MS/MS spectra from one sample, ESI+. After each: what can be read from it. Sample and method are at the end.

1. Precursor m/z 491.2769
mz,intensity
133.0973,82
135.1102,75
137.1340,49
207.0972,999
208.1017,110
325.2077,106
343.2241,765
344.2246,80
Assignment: Not annotated. RT = 468 s

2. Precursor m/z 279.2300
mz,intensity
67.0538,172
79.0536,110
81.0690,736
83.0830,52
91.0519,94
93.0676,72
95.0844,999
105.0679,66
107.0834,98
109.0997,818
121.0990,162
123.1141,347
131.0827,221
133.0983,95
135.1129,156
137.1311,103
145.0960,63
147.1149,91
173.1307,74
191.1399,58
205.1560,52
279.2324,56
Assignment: [M+H]+ of FA 18:3, C18H30O2; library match, given at the level the spectrum supports. Double-bond position and branching are not determined. (fatty acid). RT = 491 s.
Assigned peaks: 191.1399: C13H19O+ | 147.1149: C11H15+ | 137.1311: C10H17+ | 133.0983: C10H13+ | 131.0827: C10H11+ | 123.1141: C9H15+ | 121.0990: C9H13+ | 109.0997: C8H13+ | 107.0834: C8H11+ | 105.0679: C8H9+ | 95.0844: C7H11+ | 93.0676: C7H9+ | 91.0519: C7H7+ | 83.0830: C6H11+ | 81.0690: C6H9+ | 79.0536: C6H7+ | 67.0538: C5H7+

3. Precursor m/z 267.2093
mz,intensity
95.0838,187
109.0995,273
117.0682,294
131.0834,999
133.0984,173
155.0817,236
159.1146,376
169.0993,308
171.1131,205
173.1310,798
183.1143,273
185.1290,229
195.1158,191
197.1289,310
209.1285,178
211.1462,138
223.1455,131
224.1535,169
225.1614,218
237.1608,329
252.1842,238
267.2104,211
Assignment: The ion is C20H27+. Estimated probability 0.96. RT = 459 s.
Assigned peaks: 267.2104: C20H27+ (precursor) | 237.1608: C18H21+ | 225.1614: C17H21+ | 223.1455: C17H19+ | 211.1462: C16H19+ | 209.1285: C16H17+ | 197.1289: C15H17+ | 195.1158: C15H15+ | 185.1290: C14H17+ | 183.1143: C14H15+ | 173.1310: C13H17+ | 171.1131: C13H15+ | 169.0993: C13H13+ | 159.1146: C12H15+ | 133.0984: C10H13+ | 131.0834: C10H11+ | 117.0682: C9H9+ | 109.0995: C8H13+ | 95.0838: C7H11+

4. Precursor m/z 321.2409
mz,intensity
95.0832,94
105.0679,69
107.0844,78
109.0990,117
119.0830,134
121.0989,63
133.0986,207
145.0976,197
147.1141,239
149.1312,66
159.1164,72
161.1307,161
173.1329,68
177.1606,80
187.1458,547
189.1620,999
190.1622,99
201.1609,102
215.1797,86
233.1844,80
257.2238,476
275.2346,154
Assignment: The ion is C20H33O3+. Estimated probability 1.00. RT = 453 s.
Assigned peaks: 275.2346: C19H31O+ | 257.2238: C19H29+ | 201.1609: C15H21+ | 189.1620: C14H21+ | 187.1458: C14H19+ | 177.1606: C13H21+ | 161.1307: C12H17+ | 159.1164: C12H15+ | 149.1312: C11H17+ | 147.1141: C11H15+ | 133.0986: C10H13+ | 121.0989: C9H13+ | 119.0830: C9H11+ | 109.0990: C8H13+ | 107.0844: C8H11+ | 105.0679: C8H9+ | 95.0832: C7H11+

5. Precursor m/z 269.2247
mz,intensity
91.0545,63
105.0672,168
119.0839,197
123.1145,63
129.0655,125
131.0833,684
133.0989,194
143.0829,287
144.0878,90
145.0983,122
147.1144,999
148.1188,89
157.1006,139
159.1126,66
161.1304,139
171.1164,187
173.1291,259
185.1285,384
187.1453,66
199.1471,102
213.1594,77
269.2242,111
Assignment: The ion is C20H29+. Estimated probability 0.95. RT = 484 s.
Assigned peaks: 269.2242: C20H29+ (precursor) | 213.1594: C16H21+ | 199.1471: C15H19+ | 187.1453: C14H19+ | 185.1285: C14H17+ | 173.1291: C13H17+ | 171.1164: C13H15+ | 161.1304: C12H17+ | 157.1006: C12H13+ | 147.1144: C11H15+ | 145.0983: C11H13+ | 143.0829: C11H11+ | 133.0989: C10H13+ | 131.0833: C10H11+ | 123.1145: C9H15+ | 119.0839: C9H11+ | 105.0672: C8H9+ | 91.0545: C7H7+
Ranked candidates for C20H30O [M+H-H2O]+: Dehydroabietinol, CC(C)c1ccc2c(c1)CCC1C(C)(CO)CCCC21C (0.25) | not listed (0.75)

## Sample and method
Source given for the study: food metagenome
MS platform: maXis
This injection: method: dilution 1x; material: Mediterranean Oregano Leaves
Data set: GFOP - subsets - Qemistree
